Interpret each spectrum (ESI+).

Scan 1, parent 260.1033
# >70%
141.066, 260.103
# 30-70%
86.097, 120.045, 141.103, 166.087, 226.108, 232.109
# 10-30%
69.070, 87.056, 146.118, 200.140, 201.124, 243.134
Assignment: The ion is C13H14N3O3+. Another ion of the same compound would help confirm this. Confidence 0.97. RT 109 s.
Annotated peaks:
260.103 = C13H14N3O3+ (precursor)
232.109 = C12H14N3O2+ loss of CO
166.087 = C9H12NO2+ loss of C4H2N2O
141.066 = C6H9N2O2+
120.045 = C7H6NO+
87.056 = C3H7N2O+
69.070 = C5H9+

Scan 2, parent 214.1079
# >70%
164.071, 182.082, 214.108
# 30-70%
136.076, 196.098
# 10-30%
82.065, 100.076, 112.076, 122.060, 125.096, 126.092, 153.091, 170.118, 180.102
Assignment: Likely formula C10H15NO4 ([M+H]+, ion C10H16NO4+). Confidence 0.90. RT 110 s.
Annotated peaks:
214.108 = C10H16NO4+ (precursor)
196.098 = C10H14NO3+ loss of H2O
182.082 = C9H12NO3+ loss of CH4O
170.118 = C9H16NO2+ loss of CO2
164.071 = C9H10NO2+ loss of CH6O2
153.091 = C9H13O2+ loss of CH3NO2
136.076 = C8H10NO+ loss of C2H6O3
126.092 = C7H12NO+ loss of C3H4O3
125.096 = C8H13O+ loss of C2H3NO3
122.060 = C7H8NO+ loss of C3H8O3
112.076 = C6H10NO+
100.076 = C5H10NO+
82.065 = C5H8N+

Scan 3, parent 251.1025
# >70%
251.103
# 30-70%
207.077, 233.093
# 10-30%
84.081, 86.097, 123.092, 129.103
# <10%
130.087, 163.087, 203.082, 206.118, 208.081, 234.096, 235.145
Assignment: The ion is C12H15N2O4+. Confidence 0.99. RT 112 s.
Annotated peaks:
251.103 = C12H15N2O4+ (precursor)
233.093 = C12H13N2O3+ loss of H2O
207.077 = C10H11N2O3+ loss of C2H4O
203.082 = C11H11N2O2+ loss of CH4O2
163.087 = C9H11N2O+ loss of C3H4O3
130.087 = C6H12NO2+
123.092 = C7H11N2+
84.081 = C5H10N+

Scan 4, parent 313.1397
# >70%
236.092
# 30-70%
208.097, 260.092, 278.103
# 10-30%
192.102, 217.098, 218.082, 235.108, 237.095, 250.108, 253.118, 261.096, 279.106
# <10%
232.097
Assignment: Likely formula C14H20N2O6 ([M+H]+, ion C14H21N2O6+). Confidence 0.85. RT 114 s.
Annotated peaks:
278.103 = C14H16NO5+ loss of H2O + NH3
260.092 = C14H14NO4+ loss of 2 H2O + NH3
253.118 = C12H17N2O4+ loss of C2H4O2
250.108 = C13H16NO4+ loss of CH5NO2
236.092 = C12H14NO4+ loss of C2H7NO2
235.108 = C12H15N2O3+ loss of C2H6O3
232.097 = C13H14NO3+ loss of CH7NO3
218.082 = C12H12NO3+ loss of C2H9NO3
217.098 = C12H13N2O2+ loss of C2H8O4
208.097 = C11H14NO3+
192.102 = C11H14NO2+

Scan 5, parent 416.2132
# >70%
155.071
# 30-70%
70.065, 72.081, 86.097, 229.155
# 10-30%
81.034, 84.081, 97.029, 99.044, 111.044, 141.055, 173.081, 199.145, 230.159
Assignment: The ion is C16H34NO11+. Likely class: Organooxygen compounds. Confidence 0.97. RT 116 s.
Annotated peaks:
173.081 = C8H13O4+
155.071 = C8H11O3+
141.055 = C7H9O3+
111.044 = C6H7O2+
99.044 = C5H7O2+
97.029 = C5H5O2+
81.034 = C5H5O+

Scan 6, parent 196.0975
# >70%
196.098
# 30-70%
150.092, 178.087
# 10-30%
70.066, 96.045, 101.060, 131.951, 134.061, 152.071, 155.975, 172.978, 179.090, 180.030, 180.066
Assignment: The ion is C10H14NO3+. Confidence 0.93. RT 118 s.
Annotated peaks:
196.098 = C10H14NO3+ (precursor)
180.066 = C9H10NO3+ loss of CH4
178.087 = C10H12NO2+ loss of H2O
152.071 = C8H10NO2+ loss of C2H4O
150.092 = C9H12NO+ loss of CH2O2
134.061 = C8H8NO+ loss of C2H6O2
101.060 = C5H9O2+ loss of C5H5NO
96.045 = C5H6NO+
70.066 = C4H8N+

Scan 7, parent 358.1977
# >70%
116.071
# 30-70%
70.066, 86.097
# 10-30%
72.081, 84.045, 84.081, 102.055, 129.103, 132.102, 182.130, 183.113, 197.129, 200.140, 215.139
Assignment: Likely formula C16H27N3O6 ([M+H]+, ion C16H28N3O6+). Likely class: Carboxylic acids and derivatives. Confidence 0.93. RT 119 s.
Candidates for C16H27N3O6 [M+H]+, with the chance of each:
Glu-Ile-Pro, CCC(C)C(NC(=O)C(N)CCC(=O)O)C(=O)N1CCCC1C(=O)O (0.23)
Glu-Leu-Pro, CC(C)CC(NC(=O)C(N)CCC(=O)O)C(=O)N1CCCC1C(=O)O (0.11)
something else (0.66)
Annotated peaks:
215.139 = C10H19N2O3+
200.140 = C9H18N3O2+
197.129 = C10H17N2O2+
183.113 = C9H15N2O2+
182.130 = C9H16N3O+
132.102 = C6H14NO2+
129.103 = C6H13N2O+
116.071 = C5H10NO2+
102.055 = C4H8NO2+
86.097 = C5H12N+
84.081 = C5H10N+
84.045 = C4H6NO+
72.081 = C4H10N+
70.066 = C4H8N+

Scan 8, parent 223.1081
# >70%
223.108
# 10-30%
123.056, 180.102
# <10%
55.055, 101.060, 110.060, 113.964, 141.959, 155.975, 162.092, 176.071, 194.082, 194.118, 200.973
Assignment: The ion is C11H15N2O3+. Confidence 0.95. RT 121 s.
Annotated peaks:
223.108 = C11H15N2O3+ (precursor)
194.082 = C10H12NO3+ loss of CH3N
180.102 = C10H14NO2+ loss of HNCO
176.071 = C10H10NO2+ loss of CH5NO
162.092 = C10H12NO+ loss of CH3NO2
123.056 = C6H7N2O+
110.060 = C6H8NO+
101.060 = C5H9O2+
55.055 = C4H7+

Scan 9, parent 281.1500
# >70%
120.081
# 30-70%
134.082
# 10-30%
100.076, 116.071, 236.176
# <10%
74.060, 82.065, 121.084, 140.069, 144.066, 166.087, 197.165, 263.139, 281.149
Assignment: Likely formula C14H20N2O4 ([M+H]+, ion C14H21N2O4+). Likely class: Carboxylic acids and derivatives. Confidence 0.96. RT 122 s.
Candidates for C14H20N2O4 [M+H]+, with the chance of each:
COC(=O)C(NC(=O)C(N)Cc1ccccc1)C(C)O (in silico) (0.21)
something else (0.79)
Annotated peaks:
281.149 = C14H21N2O4+ (precursor)
263.139 = C14H19N2O3+ loss of H2O
197.165 = C11H21N2O+ loss of C3O3
166.087 = C9H12NO2+
144.066 = C6H10NO3+
134.082 = C5H12NO3+
120.081 = C8H10N+
116.071 = C5H10NO2+
100.076 = C5H10NO+
82.065 = C5H8N+
74.060 = C3H8NO+

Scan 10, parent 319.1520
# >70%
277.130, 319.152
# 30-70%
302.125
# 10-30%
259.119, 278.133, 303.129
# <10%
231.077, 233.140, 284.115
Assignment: Tentative composition C14H19N6O3+. Confidence 0.77. RT 125 s.
Annotated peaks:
319.152 = C14H19N6O3+ (precursor)
302.125 = C14H16N5O3+ loss of NH3
284.115 = C14H14N5O2+ loss of H2O + NH3
277.130 = C13H17N4O3+ loss of CH2N2
259.119 = C13H15N4O2+ loss of CH4N2O
233.140 = C12H17N4O+ loss of C2H2N2O2
231.077 = C12H11N2O3+ loss of C2H8N4

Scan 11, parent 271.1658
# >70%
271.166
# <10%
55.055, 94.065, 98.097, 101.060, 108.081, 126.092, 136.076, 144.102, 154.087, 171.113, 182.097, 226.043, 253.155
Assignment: Tentative composition C13H23N2O4+. Confidence 0.72. RT 126 s.
Annotated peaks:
271.166 = C13H23N2O4+ (precursor)
253.155 = C13H21N2O3+ loss of H2O
182.097 = C13H12N+ loss of H11NO4
171.113 = C8H15N2O2+
154.087 = C8H12NO2+
144.102 = C7H14NO2+
136.076 = C8H10NO+
126.092 = C7H12NO+
108.081 = C7H10N+
101.060 = C5H9O2+
98.097 = C6H12N+
94.065 = C6H8N+
55.055 = C4H7+

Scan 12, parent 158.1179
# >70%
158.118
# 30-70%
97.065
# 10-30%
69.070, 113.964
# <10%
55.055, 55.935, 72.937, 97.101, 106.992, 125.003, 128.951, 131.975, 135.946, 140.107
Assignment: The ion is C8H16NO2+. Confidence 0.96. RT 126 s.
Annotated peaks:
158.118 = C8H16NO2+ (precursor)
140.107 = C8H14NO+ loss of H2O
97.101 = C7H13+ loss of CH3NO2
97.065 = C6H9O+ loss of C2H7NO
69.070 = C5H9+ loss of C3H7NO2
55.055 = C4H7+

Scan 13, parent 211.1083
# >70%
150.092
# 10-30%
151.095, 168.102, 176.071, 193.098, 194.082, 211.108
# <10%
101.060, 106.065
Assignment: The ion is C10H15N2O3+. Confidence 1.00. RT 126 s.
Annotated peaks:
211.108 = C10H15N2O3+ (precursor)
194.082 = C10H12NO3+ loss of NH3
193.098 = C10H13N2O2+ loss of H2O
176.071 = C10H10NO2+ loss of H2O + NH3
168.102 = C9H14NO2+ loss of HNCO
150.092 = C9H12NO+ loss of CH3NO2
106.065 = C7H8N+
101.060 = C5H9O2+

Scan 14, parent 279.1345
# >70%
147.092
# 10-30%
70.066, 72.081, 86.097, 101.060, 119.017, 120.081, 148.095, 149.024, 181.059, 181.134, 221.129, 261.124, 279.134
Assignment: Likely formula C14H18N2O4 ([M+H]+, ion C14H19N2O4+). Confidence 0.78. RT 127 s.
Candidates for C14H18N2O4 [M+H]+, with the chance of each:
alpha-ribazole, Cc1cc2ncn(C3OC(CO)C(O)C3O)c2cc1C (0.25)
something else (0.75)
Annotated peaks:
279.134 = C14H19N2O4+ (precursor)
261.124 = C14H17N2O3+ loss of H2O
221.129 = C12H17N2O2+ loss of C2H2O2
181.134 = C10H17N2O+ loss of C4H2O3
149.024 = C8H5O3+
147.092 = C9H11N2+
120.081 = C8H10N+
101.060 = C5H9O2+
86.097 = C5H12N+
72.081 = C4H10N+
70.066 = C4H8N+

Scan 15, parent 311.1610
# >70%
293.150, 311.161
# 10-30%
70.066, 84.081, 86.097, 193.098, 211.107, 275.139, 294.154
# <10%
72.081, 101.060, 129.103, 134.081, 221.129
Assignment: Tentative composition C15H23N2O5+. Confidence 0.51. RT 129 s.
Annotated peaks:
311.161 = C15H23N2O5+ (precursor)
293.150 = C15H21N2O4+ loss of H2O
275.139 = C15H19N2O3+ loss of 2 H2O
221.129 = C12H17N2O2+ loss of C3H6O3
193.098 = C10H13N2O2+
134.081 = C5H12NO3+
129.103 = C6H13N2O+
101.060 = C5H9O2+
86.097 = C5H12N+
84.081 = C5H10N+
72.081 = C4H10N+
70.066 = C4H8N+

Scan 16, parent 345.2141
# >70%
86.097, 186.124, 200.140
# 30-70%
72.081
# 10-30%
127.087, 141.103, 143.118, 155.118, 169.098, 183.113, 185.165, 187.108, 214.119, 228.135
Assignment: Likely formula C15H28N4O5 ([M+H]+, ion C15H29N4O5+). Confidence 0.98. RT 130 s.
Annotated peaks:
228.135 = C10H18N3O3+
214.119 = C9H16N3O3+
200.140 = C9H18N3O2+
187.108 = C8H15N2O3+
186.124 = C8H16N3O2+
185.165 = C10H21N2O+
183.113 = C9H15N2O2+
169.098 = C8H13N2O2+
155.118 = C8H15N2O+
143.118 = C7H15N2O+
141.103 = C7H13N2O+
127.087 = C6H11N2O+
86.097 = C5H12N+
72.081 = C4H10N+

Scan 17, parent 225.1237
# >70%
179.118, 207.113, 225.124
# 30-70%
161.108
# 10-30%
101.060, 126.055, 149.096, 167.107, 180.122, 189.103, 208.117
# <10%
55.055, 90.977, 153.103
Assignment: The ion is C11H17N2O3+. Confidence 1.00. RT 130 s.
Annotated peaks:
225.124 = C11H17N2O3+ (precursor)
207.113 = C11H15N2O2+ loss of H2O
189.103 = C11H13N2O+ loss of 2 H2O
179.118 = C10H15N2O+ loss of CH2O2
167.107 = C10H15O2+ loss of CH2N2O
161.108 = C10H13N2+ loss of CH2O2 + H2O
153.103 = C8H13N2O+ loss of C3H4O2
149.096 = C10H13O+ loss of CH4N2O2
126.055 = C6H8NO2+ loss of C5H9NO
101.060 = C5H9O2+
55.055 = C4H7+

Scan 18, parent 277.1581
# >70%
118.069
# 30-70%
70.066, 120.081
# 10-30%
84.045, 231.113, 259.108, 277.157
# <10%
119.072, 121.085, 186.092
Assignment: Likely formula C12H24N2O3S ([M+H]+, ion C12H25N2O3S+). Confidence 0.96. RT 131 s.
Candidates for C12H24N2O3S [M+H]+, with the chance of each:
CCC(C)C(NC(=O)C(CCSC)NC)C(=O)O (in silico) (0.15)
CNC(CCSC)C(=O)NC(CC(C)C)C(=O)O (in silico) (0.04)
something else (0.81)
Annotated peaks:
277.157 = C12H25N2O3S+ (precursor)
120.081 = C8H10N+
118.069 = C5H12NS+
84.045 = C4H6NO+
70.066 = C4H8N+

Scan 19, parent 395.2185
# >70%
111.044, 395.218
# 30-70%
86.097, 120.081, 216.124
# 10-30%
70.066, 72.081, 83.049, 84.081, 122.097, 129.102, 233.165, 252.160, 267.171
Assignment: Likely formula C20H30N2O6 ([M+H]+, ion C20H31N2O6+). Confidence 0.94. RT 131 s.
Annotated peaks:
395.218 = C20H31N2O6+ (precursor)
267.171 = C14H23N2O3+
252.160 = C14H22NO3+
233.165 = C14H21N2O+
216.124 = C10H18NO4+
129.102 = C6H13N2O+
122.097 = C8H12N+
120.081 = C8H10N+
111.044 = C6H7O2+
86.097 = C5H12N+
84.081 = C5H10N+
83.049 = C5H7O+
72.081 = C4H10N+
70.066 = C4H8N+

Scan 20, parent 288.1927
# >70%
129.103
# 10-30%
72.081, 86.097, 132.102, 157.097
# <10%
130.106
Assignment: Likely formula C13H25N3O4 ([M+H]+, ion C13H26N3O4+). Likely class: Carboxylic acids and derivatives. Confidence 1.00. RT 132 s.
Candidates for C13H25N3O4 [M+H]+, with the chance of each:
Gly-Val-Leu, CC(C)CC(NC(=O)C(NC(=O)CN)C(C)C)C(=O)O (0.32)
Gly-Val-Ile, CCC(C)C(NC(=O)C(NC(=O)CN)C(C)C)C(=O)O (0.07)
something else (0.61)
Annotated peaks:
157.097 = C7H13N2O2+
132.102 = C6H14NO2+
129.103 = C6H13N2O+
86.097 = C5H12N+
72.081 = C4H10N+

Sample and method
Organism: Homo sapiens
Mass spectrometer: Q Exactive
Preparation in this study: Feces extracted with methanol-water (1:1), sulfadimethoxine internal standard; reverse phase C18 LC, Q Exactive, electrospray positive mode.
Material: feces
Method: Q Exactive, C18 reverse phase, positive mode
Material form: aqueous
Treatment: vegan diet
Extract: methanol-water (1:1)
Data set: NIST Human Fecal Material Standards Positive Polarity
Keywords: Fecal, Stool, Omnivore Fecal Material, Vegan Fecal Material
